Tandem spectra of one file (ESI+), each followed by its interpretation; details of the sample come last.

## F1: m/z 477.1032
[301.0699,80], [309.0391,999] <C17H9O6+>, [327.0498,87] <C17H11O7+>, [339.0500,518] <C18H11O7+>, [349.0696,52], [357.0599,84] <C18H13O8+>, [363.0495,770] <C20H11O7+>, [381.0613,53] <C20H13O8+ (C2H8O4 lost)>, [393.0596,351], [405.0602,357] <C22H13O8+ (H8O4 lost)>, [411.0700,43], [423.0711,436] <C22H15O9+ (3 H2O lost)>, [441.0807,392] <C22H17O10+ (2 H2O lost)>, [459.0911,278]
Assignment: C22H21O12+; most likely C22H20O12 as [M+H]+. No structure assigned. Class: Anthracenes. RT = 383 s.
Ranked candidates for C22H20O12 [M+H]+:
  Cc1c(C(=O)O)c(O)cc2c1C(=O)c1c(cc(O)c(C3OC(CO)C(O)C(O)C3O)c1O)C2=O (0.30)
  none of these (0.70)

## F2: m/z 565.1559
[325.0705,287] <C18H13O6+>, [349.0698,290], [379.0809,750], [391.0808,663], [409.0922,900], [427.1030,999] <C22H19O9+>, [433.0930,380] <C24H17O8+>, [463.1061,200], [481.1139,583] <C25H21O10+ (CH8O4 lost)>, [493.1125,202] <C26H21O10+ (H8O4 lost)>, [499.1230,355] <C25H23O11+ (CH6O3 lost)>, [511.1243,766] <C26H23O11+ (3 H2O lost)>, [529.1332,424] <C26H25O12+ (2 H2O lost)>, [547.1405,196]
Assignment: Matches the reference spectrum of Isoschaftoside. Formula C26H28O14, ion [M+H]+, structure O=c1cc(-c2ccc(O)cc2)oc2c(C3OC(CO)C(O)C(O)C3O)c(O)c(C3OCC(O)C(O)C3O)c(O)c12. Could also be Schaftoside (O=c1cc(-c2ccc(O)cc2)oc2c(C3OCC(O)C(O)C3O)c(O)c(C3OC(CO)C(O)C(O)C3O)c(O)c12). Compound class: Phenylpropanoids and polyketides / Flavonoids. RT = 390 s

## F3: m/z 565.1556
[325.0715,309] <C18H13O6+>, [349.0709,290], [379.0814,624], [391.0811,481], [409.0917,999], [427.1023,932] <C22H19O9+>, [433.0926,265] <C24H17O8+>, [457.1059,177], [481.1126,581] <C25H21O10+ (CH8O4 lost)>, [493.1113,191], [499.1229,316] <C25H23O11+ (CH6O3 lost)>, [511.1236,816] <C26H23O11+ (3 H2O lost)>, [529.1328,344], [547.1438,213]
Assignment: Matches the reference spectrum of Isoschaftoside. Formula C26H28O14, ion [M+H]+, structure O=c1cc(-c2ccc(O)cc2)oc2c(C3OC(CO)C(O)C(O)C3O)c(O)c(C3OCC(O)C(O)C3O)c(O)c12. Could also be Schaftoside (O=c1cc(-c2ccc(O)cc2)oc2c(C3OCC(O)C(O)C3O)c(O)c(C3OC(CO)C(O)C(O)C3O)c(O)c12). RT = 391 s

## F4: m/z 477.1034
[155.0107,39], [301.0704,81] <C16H13O6+>, [309.0392,999] <C17H9O6+>, [327.0491,64], [339.0498,568] <C18H11O7+>, [349.0720,48] <C20H13O6+>, [357.0609,92] <C18H13O8+>, [363.0498,704] <C20H11O7+>, [381.0609,90] <C20H13O8+ (C2H8O4 lost)>, [393.0605,324] <C21H13O8+ (CH8O4 lost)>, [405.0613,334] <C22H13O8+ (H8O4 lost)>, [423.0704,441] <C22H15O9+ (3 H2O lost)>, [441.0813,448] <C22H17O10+ (2 H2O lost)>, [459.0918,275] <C22H19O11+ (H2O lost)>
Assignment: C22H21O12+; most likely C22H20O12 as [M+H]+. No structure assigned. RT = 381 s.
Ranked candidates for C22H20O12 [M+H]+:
  Cc1c(C(=O)O)c(O)cc2c1C(=O)c1c(cc(O)c(C3OC(CO)C(O)C(O)C3O)c1O)C2=O (0.30)
  none of these (0.70)

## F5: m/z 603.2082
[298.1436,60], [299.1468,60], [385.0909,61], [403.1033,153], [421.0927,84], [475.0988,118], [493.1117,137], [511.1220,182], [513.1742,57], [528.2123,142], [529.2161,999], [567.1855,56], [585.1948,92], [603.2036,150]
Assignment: No confident match or formula. RT = 379 s

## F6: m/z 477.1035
[155.0103,53], [301.0720,113], [309.0395,999] <C17H9O6+>, [315.2733,53], [327.0502,116] <C17H11O7+>, [339.0502,530] <C18H11O7+>, [357.0600,66] <C18H13O8+>, [363.0503,714] <C20H11O7+>, [381.0580,72], [393.0605,381] <C21H13O8+ (CH8O4 lost)>, [405.0601,330] <C22H13O8+ (H8O4 lost)>, [423.0708,506] <C22H15O9+ (3 H2O lost)>, [441.0821,377] <C22H17O10+ (2 H2O lost)>, [459.0923,305] <C22H19O11+ (H2O lost)>
Assignment: C22H21O12+; most likely C22H20O12 as [M+H]+. No structure assigned. RT = 389 s.
Ranked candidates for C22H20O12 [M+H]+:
  Cc1c(C(=O)O)c(O)cc2c1C(=O)c1c(cc(O)c(C3OC(CO)C(O)C(O)C3O)c1O)C2=O (0.30)
  none of these (0.70)

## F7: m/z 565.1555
[325.0714,303] <C18H13O6+>, [349.0705,311], [379.0816,553], [391.0812,581], [409.0918,930], [427.1026,951] <C22H19O9+>, [433.0910,355] <C24H17O8+>, [463.1020,212] <C25H19O9+>, [475.1034,182] <C26H19O9+ (H10O5 lost)>, [481.1124,496] <C25H21O10+ (CH8O4 lost)>, [493.1138,266] <C26H21O10+ (H8O4 lost)>, [499.1229,274] <C25H23O11+ (CH6O3 lost)>, [511.1236,999] <C26H23O11+ (3 H2O lost)>, [529.1351,467] <C26H25O12+ (2 H2O lost)>
Assignment: [M+H]+, C26H28O14, O=c1cc(-c2ccc(O)cc2)oc2c(C3OC(CO)C(O)C(O)C3O)c(O)c(C3OCC(O)C(O)C3O)c(O)c12, Isoschaftoside [level 2] Alternative with the same formula: Schaftoside (O=c1cc(-c2ccc(O)cc2)oc2c(C3OCC(O)C(O)C3O)c(O)c(C3OC(CO)C(O)C(O)C3O)c(O)c12). Belongs to Flavonoids. RT = 379 s

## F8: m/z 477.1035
[301.0708,129] <C16H13O6+>, [309.0392,999] <C17H9O6+>, [316.7239,37], [327.0500,60] <C17H11O7+>, [339.0496,562] <C18H11O7+>, [357.0608,65] <C18H13O8+>, [363.0497,799] <C20H11O7+>, [381.0590,65], [393.0607,323] <C21H13O8+ (CH8O4 lost)>, [405.0606,392] <C22H13O8+ (H8O4 lost)>, [411.0702,63] <C21H15O9+ (CH6O3 lost)>, [423.0710,491] <C22H15O9+ (3 H2O lost)>, [441.0813,472] <C22H17O10+ (2 H2O lost)>, [459.0926,276] <C22H19O11+ (H2O lost)>
Assignment: C22H21O12+; most likely C22H20O12 as [M+H]+. No structure assigned. Class: Anthracenes. RT = 382 s.
Ranked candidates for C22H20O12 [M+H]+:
  Cc1c(C(=O)O)c(O)cc2c1C(=O)c1c(cc(O)c(C3OC(CO)C(O)C(O)C3O)c1O)C2=O (0.30)
  none of these (0.70)

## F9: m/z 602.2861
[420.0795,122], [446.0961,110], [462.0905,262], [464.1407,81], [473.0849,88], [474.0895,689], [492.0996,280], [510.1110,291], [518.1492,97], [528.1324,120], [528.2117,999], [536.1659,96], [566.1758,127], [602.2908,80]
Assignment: No confident match or formula. RT = 380 s

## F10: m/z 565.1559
[325.0700,323] <C18H13O6+>, [337.0698,179], [349.0680,199], [379.0807,544], [391.0816,570], [409.0913,899], [427.1025,999] <C22H19O9+>, [433.0920,364] <C24H17O8+>, [445.0966,207], [463.1030,185] <C25H19O9+>, [481.1124,434] <C25H21O10+ (CH8O4 lost)>, [499.1245,304] <C25H23O11+ (CH6O3 lost)>, [511.1233,807] <C26H23O11+ (3 H2O lost)>, [529.1345,359] <C26H25O12+ (2 H2O lost)>
Assignment: [M+H]+, C26H28O14, O=c1cc(-c2ccc(O)cc2)oc2c(C3OC(CO)C(O)C(O)C3O)c(O)c(C3OCC(O)C(O)C3O)c(O)c12, Isoschaftoside [level 2] Could also be Schaftoside (O=c1cc(-c2ccc(O)cc2)oc2c(C3OCC(O)C(O)C3O)c(O)c(C3OC(CO)C(O)C(O)C3O)c(O)c12). Belongs to Flavonoids. RT = 382 s

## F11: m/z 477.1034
[301.0707,113] <C16H13O6+>, [309.0391,999] <C17H9O6+>, [309.0742,58], [315.2720,83], [327.0487,69], [337.0853,61], [339.0494,570] <C18H11O7+>, [363.0499,811] <C20H11O7+>, [381.0614,57] <C20H13O8+ (C2H8O4 lost)>, [393.0605,343] <C21H13O8+ (CH8O4 lost)>, [405.0602,378] <C22H13O8+ (H8O4 lost)>, [423.0713,514] <C22H15O9+ (3 H2O lost)>, [441.0815,396] <C22H17O10+ (2 H2O lost)>, [459.0923,319] <C22H19O11+ (H2O lost)>
Assignment: C22H21O12+; most likely C22H20O12 as [M+H]+. No structure assigned. RT = 384 s.
Ranked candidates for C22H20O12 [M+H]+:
  Cc1c(C(=O)O)c(O)cc2c1C(=O)c1c(cc(O)c(C3OC(CO)C(O)C(O)C3O)c1O)C2=O (0.30)
  none of these (0.70)

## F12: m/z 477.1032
[188.0698,142], [290.2113,348], [301.0707,112] <C16H13O6+>, [309.0393,999] <C17H9O6+>, [314.2690,105], [315.2728,291], [327.0504,75] <C17H11O7+>, [339.0497,550] <C18H11O7+>, [363.0498,756] <C20H11O7+>, [393.0612,398] <C21H13O8+ (CH8O4 lost)>, [405.0601,318] <C22H13O8+ (H8O4 lost)>, [423.0704,449] <C22H15O9+ (3 H2O lost)>, [441.0814,410] <C22H17O10+ (2 H2O lost)>, [459.0924,244] <C22H19O11+ (H2O lost)>
Assignment: C22H21O12+; most likely C22H20O12 as [M+H]+. No structure assigned. Class: Anthracenes. RT = 391 s.
Ranked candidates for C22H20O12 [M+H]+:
  Cc1c(C(=O)O)c(O)cc2c1C(=O)c1c(cc(O)c(C3OC(CO)C(O)C(O)C3O)c1O)C2=O (0.30)
  none of these (0.70)

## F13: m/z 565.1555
[295.0617,194], [325.0704,375] <C18H13O6+>, [337.0739,215], [349.0703,416], [379.0812,689], [391.0805,627], [409.0919,999], [427.1024,999] <C22H19O9+>, [433.0915,410] <C24H17O8+>, [481.1127,640] <C25H21O10+ (CH8O4 lost)>, [493.1139,281] <C26H21O10+ (H8O4 lost)>, [499.1242,356] <C25H23O11+ (CH6O3 lost)>, [511.1232,980] <C26H23O11+ (3 H2O lost)>, [529.1331,385] <C26H25O12+ (2 H2O lost)>
Assignment: [M+H]+, C26H28O14, O=c1cc(-c2ccc(O)cc2)oc2c(C3OC(CO)C(O)C(O)C3O)c(O)c(C3OCC(O)C(O)C3O)c(O)c12, Isoschaftoside [level 2] Could also be Schaftoside (O=c1cc(-c2ccc(O)cc2)oc2c(C3OCC(O)C(O)C3O)c(O)c(C3OC(CO)C(O)C(O)C3O)c(O)c12). Compound class: Flavonoids. RT = 386 s

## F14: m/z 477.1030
[301.0712,133] <C16H13O6+>, [309.0392,999] <C17H9O6+>, [315.2724,85], [327.0482,57], [339.0495,513] <C18H11O7+>, [357.0610,67] <C18H13O8+>, [358.1284,90], [363.0492,759] <C20H11O7+>, [381.0570,52], [393.0605,292] <C21H13O8+ (CH8O4 lost)>, [405.0607,311] <C22H13O8+ (H8O4 lost)>, [423.0705,459] <C22H15O9+ (3 H2O lost)>, [441.0809,374] <C22H17O10+ (2 H2O lost)>, [459.0911,250]
Assignment: C22H21O12+; most likely C22H20O12 as [M+H]+. No structure assigned. Class: Anthracenes. RT = 387 s.
Ranked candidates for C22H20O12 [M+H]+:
  Cc1c(C(=O)O)c(O)cc2c1C(=O)c1c(cc(O)c(C3OC(CO)C(O)C(O)C3O)c1O)C2=O (0.30)
  none of these (0.70)

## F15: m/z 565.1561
[325.0699,222], [349.0693,355], [379.0808,610], [391.0818,553], [409.0912,999], [427.1027,967] <C22H19O9+>, [433.0913,329] <C24H17O8+>, [445.0976,171] <C18H21O13+>, [463.1042,189] <C25H19O9+>, [481.1127,539] <C25H21O10+ (CH8O4 lost)>, [493.1137,262] <C26H21O10+ (H8O4 lost)>, [499.1238,342] <C25H23O11+ (CH6O3 lost)>, [511.1236,788] <C26H23O11+ (3 H2O lost)>, [529.1334,527] <C26H25O12+ (2 H2O lost)>
Assignment: C26H28O14, seen as [M+H]+. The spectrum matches Isoschaftoside, O=c1cc(-c2ccc(O)cc2)oc2c(C3OC(CO)C(O)C(O)C3O)c(O)c(C3OCC(O)C(O)C3O)c(O)c12 (MSI level 2). Could also be Schaftoside (O=c1cc(-c2ccc(O)cc2)oc2c(C3OCC(O)C(O)C3O)c(O)c(C3OC(CO)C(O)C(O)C3O)c(O)c12). (Phenylpropanoids and polyketides > Flavonoids). RT = 381 s

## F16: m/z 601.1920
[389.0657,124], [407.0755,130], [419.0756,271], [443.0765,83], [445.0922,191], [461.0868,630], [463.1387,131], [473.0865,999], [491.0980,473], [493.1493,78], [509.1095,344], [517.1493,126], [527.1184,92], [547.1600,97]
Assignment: Unknown. RT = 380 s

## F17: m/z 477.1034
[301.0700,107] <C16H13O6+>, [309.0393,999] <C17H9O6+>, [327.0494,110] <C17H11O7+>, [335.0533,52], [337.0874,48], [339.0498,622] <C18H11O7+>, [357.0608,74] <C18H13O8+>, [363.0491,826], [381.0590,57], [393.0603,358] <C21H13O8+ (CH8O4 lost)>, [405.0593,340], [423.0701,472], [441.0812,443] <C22H17O10+ (2 H2O lost)>, [459.0909,285]
Assignment: C22H21O12+; most likely C22H20O12 as [M+H]+. No structure assigned. Class: Anthracenes. RT = 380 s.
Ranked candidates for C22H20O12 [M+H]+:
  Cc1c(C(=O)O)c(O)cc2c1C(=O)c1c(cc(O)c(C3OC(CO)C(O)C(O)C3O)c1O)C2=O (0.30)
  none of these (0.70)

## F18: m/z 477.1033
[290.2107,85], [301.0706,175] <C16H13O6+>, [309.0391,999] <C17H9O6+>, [314.2692,73], [315.2728,180], [327.0503,96] <C17H11O7+>, [339.0501,684] <C18H11O7+>, [363.0499,786] <C20H11O7+>, [381.0607,95] <C20H13O8+ (C2H8O4 lost)>, [393.0602,386] <C21H13O8+ (CH8O4 lost)>, [405.0596,352], [423.0714,569] <C22H15O9+ (3 H2O lost)>, [441.0813,551] <C22H17O10+ (2 H2O lost)>, [459.0916,325] <C22H19O11+ (H2O lost)>
Assignment: C22H21O12+; most likely C22H20O12 as [M+H]+. No structure assigned. RT = 390 s.
Ranked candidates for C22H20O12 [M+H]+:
  Cc1c(C(=O)O)c(O)cc2c1C(=O)c1c(cc(O)c(C3OC(CO)C(O)C(O)C3O)c1O)C2=O (0.30)
  none of these (0.70)

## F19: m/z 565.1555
[325.0705,389] <C18H13O6+>, [349.0698,300], [379.0810,531], [391.0807,573], [409.0916,932], [427.1020,999] <C22H19O9+>, [433.0919,305] <C24H17O8+>, [445.0983,169] <C18H21O13+>, [481.1134,542] <C25H21O10+ (CH8O4 lost)>, [493.1108,259], [499.1233,368] <C25H23O11+ (CH6O3 lost)>, [511.1242,851] <C26H23O11+ (3 H2O lost)>, [529.1361,400] <C26H25O12+ (2 H2O lost)>, [547.1418,176]
Assignment: Putatively Isoschaftoside (C26H28O14, [M+H]+): O=c1cc(-c2ccc(O)cc2)oc2c(C3OC(CO)C(O)C(O)C3O)c(O)c(C3OCC(O)C(O)C3O)c(O)c12 Alternative with the same formula: Schaftoside (O=c1cc(-c2ccc(O)cc2)oc2c(C3OCC(O)C(O)C3O)c(O)c(C3OC(CO)C(O)C(O)C3O)c(O)c12). (Phenylpropanoids and polyketides / Flavonoids). RT = 380 s

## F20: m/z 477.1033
[301.0710,155] <C16H13O6+>, [309.0391,999] <C17H9O6+>, [315.2733,130], [327.0497,117] <C17H11O7+>, [327.1041,78], [339.0500,583] <C18H11O7+>, [357.0590,119], [363.0499,819] <C20H11O7+>, [381.0600,112] <C20H13O8+ (C2H8O4 lost)>, [393.0600,402] <C21H13O8+ (CH8O4 lost)>, [405.0610,345] <C22H13O8+ (H8O4 lost)>, [423.0697,499], [441.0813,536] <C22H17O10+ (2 H2O lost)>, [459.0915,302] <C22H19O11+ (H2O lost)>
Assignment: C22H21O12+; most likely C22H20O12 as [M+H]+. No structure assigned. Class: Anthracenes. RT = 385 s.
Ranked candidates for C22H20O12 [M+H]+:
  Cc1c(C(=O)O)c(O)cc2c1C(=O)c1c(cc(O)c(C3OC(CO)C(O)C(O)C3O)c1O)C2=O (0.30)
  none of these (0.70)

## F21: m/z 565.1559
[295.0606,204] <C17H11O5+>, [325.0700,292] <C18H13O6+>, [349.0711,380], [379.0806,581], [391.0799,548], [409.0916,999], [427.1030,949] <C22H19O9+>, [433.0914,291] <C24H17O8+>, [481.1131,530] <C25H21O10+ (CH8O4 lost)>, [493.1130,193] <C26H21O10+ (H8O4 lost)>, [499.1210,303], [511.1239,856] <C26H23O11+ (3 H2O lost)>, [529.1351,490] <C26H25O12+ (2 H2O lost)>, [547.1443,182]
Assignment: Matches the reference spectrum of Isoschaftoside. Formula C26H28O14, ion [M+H]+, structure O=c1cc(-c2ccc(O)cc2)oc2c(C3OC(CO)C(O)C(O)C3O)c(O)c(C3OCC(O)C(O)C3O)c(O)c12. Alternative with the same formula: Schaftoside (O=c1cc(-c2ccc(O)cc2)oc2c(C3OCC(O)C(O)C3O)c(O)c(C3OC(CO)C(O)C(O)C3O)c(O)c12). Belongs to Flavonoids. RT = 382 s

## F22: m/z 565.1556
[325.0703,263] <C18H13O6+>, [349.0706,291], [379.0815,686], [391.0809,528], [409.0918,910], [427.1024,999] <C22H19O9+>, [433.0907,323], [463.1015,173] <C25H19O9+>, [481.1122,504] <C25H21O10+ (CH8O4 lost)>, [493.1130,222] <C26H21O10+ (H8O4 lost)>, [499.1227,308] <C25H23O11+ (CH6O3 lost)>, [511.1237,786] <C26H23O11+ (3 H2O lost)>, [529.1356,372] <C26H25O12+ (2 H2O lost)>, [547.1454,158]
Assignment: Putatively Isoschaftoside (C26H28O14, [M+H]+): c1cc(O)ccc1-c1cc(=O)c2c(O)c(C3OCC(O)C(O)C3O)c(O)c(C3OC(CO)C(O)C(O)C3O)c2o1 Could also be Schaftoside (O=c1cc(-c2ccc(O)cc2)oc2c(C3OCC(O)C(O)C3O)c(O)c(C3OC(CO)C(O)C(O)C3O)c(O)c12). Compound class: Phenylpropanoids and polyketides > Flavonoids. RT = 391 s

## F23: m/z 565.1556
[295.0599,175] <C17H11O5+>, [325.0694,251], [349.0704,312], [379.0812,688], [391.0806,440], [409.0918,999], [427.1025,974] <C22H19O9+>, [433.0913,319] <C24H17O8+>, [463.1042,188] <C25H19O9+>, [481.1122,482] <C25H21O10+ (CH8O4 lost)>, [493.1112,285], [499.1245,339] <C25H23O11+ (CH6O3 lost)>, [511.1236,748] <C26H23O11+ (3 H2O lost)>, [529.1341,447] <C26H25O12+ (2 H2O lost)>
Assignment: Isoschaftoside, C26H28O14, [M+H]+, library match (level 2). SMILES O=c1cc(-c2ccc(O)cc2)oc2c(C3OC(CO)C(O)C(O)C3O)c(O)c(C3OCC(O)C(O)C3O)c(O)c12 Alternative with the same formula: Schaftoside (O=c1cc(-c2ccc(O)cc2)oc2c(C3OCC(O)C(O)C3O)c(O)c(C3OC(CO)C(O)C(O)C3O)c(O)c12). (Flavonoids). RT = 389 s

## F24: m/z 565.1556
[325.0696,296], [349.0713,236], [379.0812,616], [391.0808,529], [409.0916,999], [427.1026,864] <C22H19O9+>, [433.0902,384], [463.1036,176] <C25H19O9+>, [481.1126,483] <C25H21O10+ (CH8O4 lost)>, [493.1133,244] <C26H21O10+ (H8O4 lost)>, [499.1238,313] <C25H23O11+ (CH6O3 lost)>, [511.1243,737] <C26H23O11+ (3 H2O lost)>, [529.1353,369] <C26H25O12+ (2 H2O lost)>, [547.1464,179]
Assignment: Neutral formula C26H28O14 ([M+H]+); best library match Isoschaftoside, SMILES O=c1cc(-c2ccc(O)cc2)oc2c(C3OC(CO)C(O)C(O)C3O)c(O)c(C3OCC(O)C(O)C3O)c(O)c12. The spectrum does not separate it from Schaftoside (O=c1cc(-c2ccc(O)cc2)oc2c(C3OCC(O)C(O)C3O)c(O)c(C3OC(CO)C(O)C(O)C3O)c(O)c12). Compound class: Phenylpropanoids and polyketides / Flavonoids. RT = 384 s

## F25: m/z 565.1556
[325.0703,307] <C18H13O6+>, [337.0706,244] <C19H13O6+>, [349.0706,232], [379.0813,640], [391.0810,556], [409.0914,880], [427.1024,999] <C22H19O9+>, [433.0905,309], [481.1126,489] <C25H21O10+ (CH8O4 lost)>, [493.1122,274] <C26H21O10+ (H8O4 lost)>, [499.1239,309] <C25H23O11+ (CH6O3 lost)>, [511.1231,683] <C26H23O11+ (3 H2O lost)>, [529.1348,398] <C26H25O12+ (2 H2O lost)>, [547.1485,197]
Assignment: [M+H]+ of Isoschaftoside (C26H28O14); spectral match. O=c1cc(-c2ccc(O)cc2)oc2c(C3OC(CO)C(O)C(O)C3O)c(O)c(C3OCC(O)C(O)C3O)c(O)c12 Alternative with the same formula: Schaftoside (O=c1cc(-c2ccc(O)cc2)oc2c(C3OCC(O)C(O)C3O)c(O)c(C3OC(CO)C(O)C(O)C3O)c(O)c12). RT = 383 s

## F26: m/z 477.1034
[155.0106,45], [301.0698,109], [309.0394,999] <C17H9O6+>, [327.0488,116], [339.0496,569] <C18H11O7+>, [349.0695,54], [357.0595,115], [363.0495,863] <C20H11O7+>, [381.0609,100] <C20H13O8+ (C2H8O4 lost)>, [393.0602,429] <C21H13O8+ (CH8O4 lost)>, [405.0605,382] <C22H13O8+ (H8O4 lost)>, [423.0707,530] <C22H15O9+ (3 H2O lost)>, [441.0821,441] <C22H17O10+ (2 H2O lost)>, [459.0927,359] <C22H19O11+ (H2O lost)>
Assignment: C22H21O12+; most likely C22H20O12 as [M+H]+. No structure assigned. Class: Anthracenes. RT = 388 s.
Ranked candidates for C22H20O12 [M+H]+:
  Cc1c(C(=O)O)c(O)cc2c1C(=O)c1c(cc(O)c(C3OC(CO)C(O)C(O)C3O)c1O)C2=O (0.30)
  none of these (0.70)

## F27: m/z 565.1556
[325.0707,322] <C18H13O6+>, [337.0721,201], [349.0701,278], [379.0811,681], [391.0812,516], [409.0919,926], [427.1027,999] <C22H19O9+>, [433.0921,302] <C24H17O8+>, [475.1119,176], [481.1115,523], [493.1146,231] <C26H21O10+ (H8O4 lost)>, [499.1235,326] <C25H23O11+ (CH6O3 lost)>, [511.1231,763] <C26H23O11+ (3 H2O lost)>, [529.1334,375] <C26H25O12+ (2 H2O lost)>
Assignment: Level 2: Isoschaftoside | C26H28O14 | [M+H]+ | O=c1cc(-c2ccc(O)cc2)oc2c(C3OC(CO)C(O)C(O)C3O)c(O)c(C3OCC(O)C(O)C3O)c(O)c12 The isomer Schaftoside (O=c1cc(-c2ccc(O)cc2)oc2c(C3OCC(O)C(O)C3O)c(O)c(C3OC(CO)C(O)C(O)C3O)c(O)c12) fits about as well. Class: Phenylpropanoids and polyketides > Flavonoids. RT = 388 s

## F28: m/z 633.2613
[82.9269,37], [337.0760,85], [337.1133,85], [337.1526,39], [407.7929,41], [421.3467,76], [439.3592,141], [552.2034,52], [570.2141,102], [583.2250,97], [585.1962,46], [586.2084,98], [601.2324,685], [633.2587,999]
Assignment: No confident match or formula. RT = 390 s

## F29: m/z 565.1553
[307.0615,191], [325.0705,333] <C18H13O6+>, [349.0706,341], [379.0812,660], [391.0801,620], [409.0918,999], [427.1020,937] <C22H19O9+>, [433.0932,367] <C24H17O8+>, [457.1082,206], [481.1122,630] <C25H21O10+ (CH8O4 lost)>, [493.1161,292], [499.1235,346] <C25H23O11+ (CH6O3 lost)>, [511.1233,947] <C26H23O11+ (3 H2O lost)>, [529.1338,400] <C26H25O12+ (2 H2O lost)>
Assignment: Putatively Isoschaftoside (C26H28O14, [M+H]+): O=c1cc(-c2ccc(O)cc2)oc2c(C3OC(CO)C(O)C(O)C3O)c(O)c(C3OCC(O)C(O)C3O)c(O)c12 The spectrum does not separate it from Schaftoside (O=c1cc(-c2ccc(O)cc2)oc2c(C3OCC(O)C(O)C3O)c(O)c(C3OC(CO)C(O)C(O)C3O)c(O)c12). RT = 387 s

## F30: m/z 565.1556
[325.0706,286] <C18H13O6+>, [349.0704,324], [379.0811,675], [391.0811,655], [409.0920,990], [427.1026,999] <C22H19O9+>, [433.0931,316] <C24H17O8+>, [457.1142,203], [463.1014,216] <C25H19O9+>, [481.1135,541] <C25H21O10+ (CH8O4 lost)>, [493.1134,220] <C26H21O10+ (H8O4 lost)>, [499.1236,367] <C25H23O11+ (CH6O3 lost)>, [511.1234,777] <C26H23O11+ (3 H2O lost)>, [529.1356,440] <C26H25O12+ (2 H2O lost)>
Assignment: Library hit: Isoschaftoside; C26H28O14; [M+H]+; O=c1cc(-c2ccc(O)cc2)oc2c(C3OC(CO)C(O)C(O)C3O)c(O)c(C3OCC(O)C(O)C3O)c(O)c12. Ambiguous: Schaftoside (O=c1cc(-c2ccc(O)cc2)oc2c(C3OCC(O)C(O)C3O)c(O)c(C3OC(CO)C(O)C(O)C3O)c(O)c12) fits too. RT = 385 s

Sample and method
Sample origin: Erythrina herbacea
Mass spectrometer: Orbitrap Fusion
Setting: botanical garden, adult live plants
Title: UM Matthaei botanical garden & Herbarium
Tags: Plant peptides
